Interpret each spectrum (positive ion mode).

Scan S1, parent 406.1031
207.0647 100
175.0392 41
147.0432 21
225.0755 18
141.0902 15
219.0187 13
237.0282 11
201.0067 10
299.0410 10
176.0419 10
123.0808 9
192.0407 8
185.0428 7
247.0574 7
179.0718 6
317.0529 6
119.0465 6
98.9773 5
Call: Ion C16H19F3N3O4S+; neutral C16H18F3N3O4S, RDBE 8; structure open. Eluted at 191 s.
Assigned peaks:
141.0902 C8H13O2+
147.0432 C9H7O2+
179.0718 C7H12FO4+
225.0755 C9H15F2O2S+
237.0282 C11H7F2N2S+
247.0574 C11H10F3O3+

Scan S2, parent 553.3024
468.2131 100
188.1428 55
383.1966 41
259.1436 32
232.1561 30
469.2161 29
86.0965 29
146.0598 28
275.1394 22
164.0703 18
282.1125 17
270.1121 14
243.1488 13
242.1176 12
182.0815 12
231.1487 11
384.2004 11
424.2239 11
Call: The ion is C30H41N4O6+. Eluted at 245 s.
Assigned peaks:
86.0965 C5H12N+
146.0598 C9H8NO+
164.0703 C9H10NO2+
182.0815 C9H12NO3+
188.1428 C13H18N+
231.1487 C14H19N2O+
232.1561 C14H20N2O+•
242.1176 C15H16NO2+
243.1488 C15H19N2O+
259.1436 C15H19N2O2+
270.1121 C16H16NO3+
275.1394 C15H19N2O3+
282.1125 C17H16NO3+
383.1966 C22H27N2O4+
468.2131 C25H30N3O6+ (loss of C5H11N)

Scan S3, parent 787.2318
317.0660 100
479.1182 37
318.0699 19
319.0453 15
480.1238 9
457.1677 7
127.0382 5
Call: The ion is C34H43O21+. Likely class: Flavonoids. Eluted at 205 s.
Candidates, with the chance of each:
12% COc1cc(-c2oc3cc(OC4OC(COC5OC(C)C(O)C(O)C5O)C(O)C(O)C4O)cc(O)c3c(=O)c2OC2OC(CO)C(O)C(O)C2O)ccc1O as [M+H]+
8% COc1cc(-c2oc3cc(OC4OC(CO)C(O)C(O)C4O)cc(O)c3c(=O)c2OC2OC(COC3OC(C)C(O)C(O)C3O)C(O)C(O)C2O)ccc1O as [M+H]+
7% COc1ccc(-c2oc3cc(OC4OC(CO)C(O)C(O)C4O)cc(O)c3c(=O)c2OC2OC(COC3OC(C)C(O)C(O)C3O)C(O)C(O)C2O)cc1O as [M+H]+
7% COc1cc(-c2[o+]c3cc(O)cc(OC4OC(CO)C(O)C(O)C4O)c3cc2OC2OC(COC3OC(C)C(O)C(O)C3O)C(O)C(O)C2O)cc(O)c1O as [M]+
66% other
Assigned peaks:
127.0382 C6H7O3+
317.0660 C16H13O7+
319.0453 C15H11O8+
479.1182 C22H23O12+

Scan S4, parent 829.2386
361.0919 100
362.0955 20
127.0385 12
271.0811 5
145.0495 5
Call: The ion is C36H45O22+. Eluted at 266 s.
Assigned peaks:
127.0385 C6H7O3+
145.0495 C6H9O4+
271.0811 C12H15O7+
361.0919 C18H17O8+

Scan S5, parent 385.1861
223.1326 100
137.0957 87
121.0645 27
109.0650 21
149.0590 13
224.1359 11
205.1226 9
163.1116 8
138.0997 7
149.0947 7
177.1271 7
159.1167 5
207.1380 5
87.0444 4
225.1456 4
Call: Ion C19H29O8+, likely [M+H]+ of C19H28O8; structure open. Eluted at 217 s.
Candidates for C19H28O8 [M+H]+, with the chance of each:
10% CC1=CC(=O)CC(C)(C)C1C=CC(=O)COC1OC(CO)C(O)C(O)C1O (in silico)
7% Excoecarioside B, CC1C=CC2(O1)C(COC1OC(CO)C(O)C(O)C1O)=CC(=O)CC2(C)C
83% other
Assigned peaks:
87.0444 C4H7O2+
109.0650 C7H9O+
121.0645 C8H9O+
137.0957 C9H13O+
149.0590 C9H9O2+
159.1167 C12H15+
163.1116 C11H15O+
177.1271 C12H17O+
205.1226 C13H17O2+
207.1380 C13H19O2+
223.1326 C13H19O3+

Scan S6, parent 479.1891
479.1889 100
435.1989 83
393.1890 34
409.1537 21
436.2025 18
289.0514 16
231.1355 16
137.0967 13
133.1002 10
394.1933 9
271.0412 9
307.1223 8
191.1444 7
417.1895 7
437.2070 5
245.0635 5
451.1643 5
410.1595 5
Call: Ion C22H32NaO10+, likely [M+Na]+ of C22H32O10; structure open. Eluted at 260 s.
Candidates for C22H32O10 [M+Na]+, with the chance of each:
19% CC1=CC(=O)CC(C)(C)C1C=CC(C)OC1OC(COC(=O)CC(=O)O)C(O)C(O)C1O (in silico)
81% other
Assigned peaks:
133.1002 C10H13+
137.0967 C9H13O+
231.1355 C13H20NaO2+
245.0635 C8H14NaO7+
271.0412 C9H12NaO8+
393.1890 C19H30NaO7+ (loss of C3H2O3)
417.1895 C21H30NaO7+ (loss of CH2O3)
435.1989 C21H32NaO8+ (loss of CO2)
479.1889 C22H32NaO10+ (precursor)

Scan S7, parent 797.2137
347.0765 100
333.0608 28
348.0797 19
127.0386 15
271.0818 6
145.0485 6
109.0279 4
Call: The ion is C35H41O21+. Eluted at 224 s.
Assigned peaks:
109.0279 C6H5O2+
127.0386 C6H7O3+
145.0485 C6H9O4+
271.0818 C12H15O7+
333.0608 C16H13O8+
347.0765 C17H15O8+

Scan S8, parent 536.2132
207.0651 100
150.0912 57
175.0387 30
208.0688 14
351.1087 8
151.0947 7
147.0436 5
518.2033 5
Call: Ion C26H34NO11+, likely [M+H]+ of C26H33NO11; structure open. Likely class: Cinnamic acids and derivatives. Eluted at 213 s.
Candidates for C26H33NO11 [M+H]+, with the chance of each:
14% CNCC(O)c1ccc(OC2OC(COC(=O)C=Cc3cc(OC)c(O)c(OC)c3)C(O)C(O)C2O)cc1 (in silico)
86% other
Assigned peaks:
147.0436 C9H7O2+
150.0912 C9H12NO+
175.0387 C10H7O3+
207.0651 C11H11O4+
518.2033 C26H32NO10+ (loss of H2O)

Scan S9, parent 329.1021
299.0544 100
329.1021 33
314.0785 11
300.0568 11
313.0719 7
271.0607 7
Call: Ion C18H17O6+, likely [M+H]+ of C18H16O6; structure open. Likely class: Flavonoids. Eluted at 287 s.
Candidates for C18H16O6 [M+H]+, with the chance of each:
20% COc1cc(OC)c2c(=O)cc(-c3ccc(O)cc3)oc2c1OC (in silico)
3% 2-(4-hydroxyphenyl)-6,7,8-trimethoxychromen-4-one, COc1cc2c(=O)cc(-c3ccc(O)cc3)oc2c(OC)c1OC
77% other
Assigned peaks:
271.0607 C15H11O5+ (loss of C3H6O)
299.0544 C16H11O6+ (loss of C2H6)
314.0785 C17H14O6+•
329.1021 C18H17O6+ (precursor)

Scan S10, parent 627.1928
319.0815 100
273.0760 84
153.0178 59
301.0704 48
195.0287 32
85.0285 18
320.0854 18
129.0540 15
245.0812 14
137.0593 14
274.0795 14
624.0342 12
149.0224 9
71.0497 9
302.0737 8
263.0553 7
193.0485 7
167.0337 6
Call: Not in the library, but it fragments like a known compound (CC1OC(OCC2OC(Oc3cc(O)cc4c3C(=O)C(O)(Cc3ccc(O)cc3)O4)C(O)C(O)C2O)C(O)C(O)C1O) offset by +30.0106 = +CH2O. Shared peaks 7, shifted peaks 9. That gives C28H34O16 ([M+H]+). The formula is firmer than the structure. Eluted at 206 s.
Assigned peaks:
71.0497 C4H7O+
85.0285 C4H5O2+
129.0540 C6H9O3+
137.0593 C8H9O2+
149.0224 C8H5O3+
153.0178 C7H5O4+
167.0337 C8H7O4+
245.0812 C14H13O4+
273.0760 C15H13O5+
301.0704 C16H13O6+
319.0815 C16H15O7+

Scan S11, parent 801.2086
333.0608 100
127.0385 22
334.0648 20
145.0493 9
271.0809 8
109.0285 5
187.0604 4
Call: The ion is C34H41O22+. Likely class: Flavonoids. Eluted at 227 s.
Assigned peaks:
109.0285 C6H5O2+
127.0385 C6H7O3+
145.0493 C6H9O4+
187.0604 C8H11O5+
271.0809 C12H15O7+
333.0608 C16H13O8+

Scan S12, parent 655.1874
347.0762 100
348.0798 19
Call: The ion is C29H35O17+. Likely class: Flavonoids. Eluted at 240 s.
Assigned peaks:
347.0762 C17H15O8+

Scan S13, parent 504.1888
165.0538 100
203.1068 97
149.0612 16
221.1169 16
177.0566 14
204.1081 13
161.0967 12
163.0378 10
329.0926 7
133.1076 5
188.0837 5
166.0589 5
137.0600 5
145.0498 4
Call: Unassigned. Eluted at 109 s.

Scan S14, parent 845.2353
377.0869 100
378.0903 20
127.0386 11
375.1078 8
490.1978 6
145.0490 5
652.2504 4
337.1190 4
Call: Ion C36H45O23+, likely [M+H]+ of C36H44O23; structure open. Eluted at 244 s.
Assigned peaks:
127.0386 C6H7O3+
145.0490 C6H9O4+
375.1078 C19H19O8+
377.0869 C18H17O9+

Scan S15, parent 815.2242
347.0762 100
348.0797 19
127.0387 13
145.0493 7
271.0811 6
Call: The ion is C35H43O22+. Eluted at 239 s.
Assigned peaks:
127.0387 C6H7O3+
145.0493 C6H9O4+
271.0811 C12H15O7+
347.0762 C17H15O8+

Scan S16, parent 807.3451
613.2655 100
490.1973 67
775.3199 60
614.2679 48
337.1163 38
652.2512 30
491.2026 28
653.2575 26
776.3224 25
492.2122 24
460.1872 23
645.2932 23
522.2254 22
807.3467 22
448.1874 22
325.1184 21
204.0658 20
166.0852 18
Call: Ion C41H51N4O13+, likely [M+H]+ of C41H50N4O13; structure open. Likely class: Tetrapyrroles and derivatives. Eluted at 286 s.
Candidates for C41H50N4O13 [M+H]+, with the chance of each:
50% C=CC1=C(C)C(Cc2[nH]c(C3c4[nH]c(Cc5[nH]c(C=O)c(C)c5CCOC5OC(CO)C(O)C(O)C5O)c(C)c4C(=O)C3C(=O)OC)c(CCC(=O)O)c2C)NC1=O
50% other
Assigned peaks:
166.0852 C9H12NO2+
204.0658 C11H10NO3+
325.1184 C18H17N2O4+
337.1163 C16H19NO7+•
460.1872 C26H26N3O5+
490.1973 C27H28N3O6+
492.2122 C27H30N3O6+
653.2575 C35H41O12+
775.3199 C40H47N4O12+ (loss of CH4O)
807.3467 C41H51N4O13+ (precursor)

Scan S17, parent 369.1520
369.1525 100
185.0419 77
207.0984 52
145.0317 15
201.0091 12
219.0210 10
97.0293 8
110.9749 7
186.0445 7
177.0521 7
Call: The ion is C16H26NaO8+. Eluted at 185 s.
Assigned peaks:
177.0521 C8H10NaO3+
185.0419 C6H10NaO5+
207.0984 C10H16NaO3+
369.1525 C16H26NaO8+ (precursor)

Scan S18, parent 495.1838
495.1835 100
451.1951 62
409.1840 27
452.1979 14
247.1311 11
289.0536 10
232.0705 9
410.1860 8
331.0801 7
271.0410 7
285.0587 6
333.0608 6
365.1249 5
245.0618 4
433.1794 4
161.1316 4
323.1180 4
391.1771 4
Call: Ion C22H32NaO11+, likely [M+Na]+ of C22H32O11; structure open. Eluted at 223 s.
Assigned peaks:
161.1316 C12H17+
232.0705 C11H13NaO4+•
247.1311 C13H20NaO3+
285.0587 C10H14NaO8+
289.0536 C9H14NaO9+
409.1840 C19H30NaO8+ (loss of C3H2O3)
451.1951 C21H32NaO9+ (loss of CO2)
495.1835 C22H32NaO11+ (precursor)

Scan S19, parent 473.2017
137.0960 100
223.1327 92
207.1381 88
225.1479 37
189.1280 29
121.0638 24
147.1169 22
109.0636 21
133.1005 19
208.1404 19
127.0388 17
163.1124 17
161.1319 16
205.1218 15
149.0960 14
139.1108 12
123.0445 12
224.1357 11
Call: The ion is C22H33O11+. Eluted at 232 s.
Assigned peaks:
121.0638 C8H9O+
123.0445 C7H7O2+
127.0388 C6H7O3+
133.1005 C10H13+
137.0960 C9H13O+
139.1108 C9H15O+
147.1169 C11H15+
149.0960 C10H13O+
161.1319 C12H17+
163.1124 C11H15O+
189.1280 C13H17O+
205.1218 C13H17O2+
207.1381 C13H19O2+
223.1327 C13H19O3+
225.1479 C13H21O3+

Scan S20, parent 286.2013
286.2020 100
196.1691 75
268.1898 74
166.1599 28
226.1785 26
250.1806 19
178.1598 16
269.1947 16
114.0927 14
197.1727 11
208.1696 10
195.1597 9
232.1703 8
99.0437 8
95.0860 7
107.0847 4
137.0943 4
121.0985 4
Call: The ion is C15H28NO4+. Eluted at 215 s.
Assigned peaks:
95.0860 C7H11+
99.0437 C5H7O2+
107.0847 C8H11+
178.1598 C12H20N+
196.1691 C12H22NO+ (loss of C3H6O3)
208.1696 C13H22NO+ (loss of C2H6O3)
232.1703 C15H22NO+ (loss of 3 H2O)
250.1806 C15H24NO2+ (loss of 2 H2O)
268.1898 C15H26NO3+ (loss of H2O)
286.2020 C15H28NO4+ (precursor)

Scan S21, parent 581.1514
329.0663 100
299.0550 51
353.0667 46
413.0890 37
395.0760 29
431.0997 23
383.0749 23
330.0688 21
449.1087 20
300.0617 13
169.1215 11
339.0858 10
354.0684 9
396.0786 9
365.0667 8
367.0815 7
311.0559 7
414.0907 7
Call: The ion is C26H29O15+. Eluted at 212 s.
Assigned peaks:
169.1215 C10H17O2+
299.0550 C16H11O6+
300.0617 C16H12O6+•
311.0559 C17H11O6+
329.0663 C17H13O7+
339.0858 C19H15O6+
353.0667 C19H13O7+
367.0815 C20H15O7+
383.0749 C20H15O8+
449.1087 C21H21O11+

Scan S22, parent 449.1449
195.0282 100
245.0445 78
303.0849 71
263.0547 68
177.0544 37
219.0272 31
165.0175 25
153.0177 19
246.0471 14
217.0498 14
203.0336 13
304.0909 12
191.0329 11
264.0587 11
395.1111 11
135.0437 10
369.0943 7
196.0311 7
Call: Ion C22H25O10+, likely [M+H]+ of C22H24O10; structure open. Likely class: Flavonoids. Eluted at 246 s.
Assigned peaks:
135.0437 C8H7O2+
153.0177 C7H5O4+
165.0175 C8H5O4+
177.0544 C10H9O3+
191.0329 C10H7O4+
195.0282 C9H7O5+
203.0336 C11H7O4+
217.0498 C12H9O4+
245.0445 C13H9O5+
263.0547 C13H11O6+
303.0849 C16H15O6+
395.1111 C22H19O7+ (loss of 3 H2O)

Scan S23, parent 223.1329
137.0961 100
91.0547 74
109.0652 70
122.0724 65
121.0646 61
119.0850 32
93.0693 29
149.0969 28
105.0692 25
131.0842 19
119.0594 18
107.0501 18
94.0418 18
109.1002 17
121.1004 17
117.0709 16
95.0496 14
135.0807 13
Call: The ion is C13H19O3+. Eluted at 216 s.
Assigned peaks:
91.0547 C7H7+
93.0693 C7H9+
94.0418 C6H6O+•
95.0496 C6H7O+
105.0692 C8H9+
109.0652 C7H9O+
109.1002 C8H13+
119.0850 C9H11+
121.0646 C8H9O+
121.1004 C9H13+
122.0724 C8H10O+•
135.0807 C9H11O+ (loss of C4H8O2)
137.0961 C9H13O+ (loss of C4H6O2)
149.0969 C10H13O+ (loss of C3H6O2)

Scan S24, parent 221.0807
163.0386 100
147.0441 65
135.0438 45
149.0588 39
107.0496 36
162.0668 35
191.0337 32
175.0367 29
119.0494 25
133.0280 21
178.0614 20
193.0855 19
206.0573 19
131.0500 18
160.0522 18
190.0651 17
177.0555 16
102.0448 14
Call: Neutral formula C12H14O5 ([M+H-H2O]+); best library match 3,4,5-Trimethoxycinnamic acid, SMILES COc1cc(C=CC(=O)O)cc(OC)c1OC. Eluted at 234 s.
Assigned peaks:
107.0496 C7H7O+
119.0494 C8H7O+
133.0280 C8H5O2+ (loss of C4H8O2)
135.0438 C8H7O2+ (loss of C4H6O2)
147.0441 C9H7O2+ coumaroyl acylium
149.0588 C9H9O2+ (loss of C3H4O2)
160.0522 C10H8O2+•
162.0668 C10H10O2+•
163.0386 C9H7O3+ caffeoyl acylium
178.0614 C10H10O3+•
191.0337 C10H7O4+ (loss of C2H6)
193.0855 C11H13O3+ (loss of CO)
206.0573 C11H10O4+•

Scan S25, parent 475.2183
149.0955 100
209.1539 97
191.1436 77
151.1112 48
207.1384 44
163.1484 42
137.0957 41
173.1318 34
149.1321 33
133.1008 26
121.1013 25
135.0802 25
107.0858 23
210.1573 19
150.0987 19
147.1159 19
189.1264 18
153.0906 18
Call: The ion is C22H35O11+. Eluted at 234 s.
Assigned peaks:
107.0858 C8H11+
121.1013 C9H13+
133.1008 C10H13+
135.0802 C9H11O+
137.0957 C9H13O+
147.1159 C11H15+
149.0955 C10H13O+
149.1321 C11H17+
151.1112 C10H15O+
153.0906 C9H13O2+
163.1484 C12H19+
173.1318 C13H17+
189.1264 C13H17O+
191.1436 C13H19O+
207.1384 C13H19O2+
209.1539 C13H21O2+

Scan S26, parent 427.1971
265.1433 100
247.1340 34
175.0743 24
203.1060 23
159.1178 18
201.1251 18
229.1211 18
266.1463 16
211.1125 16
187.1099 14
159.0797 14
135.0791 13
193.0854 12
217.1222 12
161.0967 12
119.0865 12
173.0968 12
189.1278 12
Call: Ion C21H31O9+, likely [M+H]+ of C21H30O9; structure open. Eluted at 123 s.
Assigned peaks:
159.0797 C11H11O+
161.0967 C11H13O+
173.0968 C12H13O+
175.0743 C11H11O2+
189.1278 C13H17O+
193.0854 C11H13O3+
203.1060 C13H15O2+
211.1125 C15H15O+
217.1222 C14H17O2+
229.1211 C15H17O2+
265.1433 C15H21O4+

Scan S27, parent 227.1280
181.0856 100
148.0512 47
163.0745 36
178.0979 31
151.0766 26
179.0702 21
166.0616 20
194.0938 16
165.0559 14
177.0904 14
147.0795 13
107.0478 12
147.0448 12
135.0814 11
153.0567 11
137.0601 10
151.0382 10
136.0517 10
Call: Ion C12H19O4+, likely [M+H]+ of C12H18O4; structure open. Eluted at 252 s.
Candidates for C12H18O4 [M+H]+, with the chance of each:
36% 3-(3,4,5-trimethoxyphenyl)propan-1-ol, COc1cc(CCCO)cc(OC)c1OC
64% other
Assigned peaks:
136.0517 C8H8O2+•
137.0601 C8H9O2+ (loss of C4H10O2)
147.0448 C9H7O2+ (loss of C3H12O2)
147.0795 C10H11O+ (loss of C2H8O3)
148.0512 C9H8O2+•
163.0745 C10H11O2+ (loss of C2H8O2)
166.0616 C9H10O3+•
177.0904 C11H13O2+ (loss of CH6O2)
178.0979 C11H14O2+•
179.0702 C10H11O3+ (loss of C2H8O)
181.0856 C10H13O3+ (loss of C2H6O)
194.0938 C11H14O3+•

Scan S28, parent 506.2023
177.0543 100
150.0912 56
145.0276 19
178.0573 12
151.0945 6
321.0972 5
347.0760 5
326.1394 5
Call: Ion C25H32NO10+, likely [M+H]+ of C25H31NO10; structure open. Eluted at 209 s.
Assigned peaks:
145.0276 C9H5O2+
150.0912 C9H12NO+
177.0543 C10H9O3+
321.0972 C16H17O7+
326.1394 C19H20NO4+
347.0760 C17H15O8+

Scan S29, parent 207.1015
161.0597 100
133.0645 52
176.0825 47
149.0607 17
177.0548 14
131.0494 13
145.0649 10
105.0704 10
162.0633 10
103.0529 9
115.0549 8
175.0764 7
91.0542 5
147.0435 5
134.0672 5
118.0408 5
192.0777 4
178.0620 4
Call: The ion is C12H15O3+. Eluted at 254 s.
Assigned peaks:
91.0542 C7H7+
105.0704 C8H9+
115.0549 C9H7+ (loss of C3H8O3)
131.0494 C9H7O+ (loss of C3H8O2)
133.0645 C9H9O+ (loss of C3H6O2)
145.0649 C10H9O+ (loss of C2H6O2)
147.0435 C9H7O2+ (loss of C3H8O)
161.0597 C10H9O2+ (loss of C2H6O)
176.0825 C11H12O2+•
177.0548 C10H9O3+ (loss of C2H6)

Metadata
Source given for the study: food metagenome
Acquired on: maXis
Study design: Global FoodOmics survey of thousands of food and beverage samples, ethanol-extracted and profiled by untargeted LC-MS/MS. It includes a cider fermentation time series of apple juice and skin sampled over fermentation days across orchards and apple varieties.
Run details: material: food; extract: ethanol-water; method: C18 reverse phase, positive ESI, maXis Impact HD
Data set: GFOP - Food - Plate1-26;28
Repository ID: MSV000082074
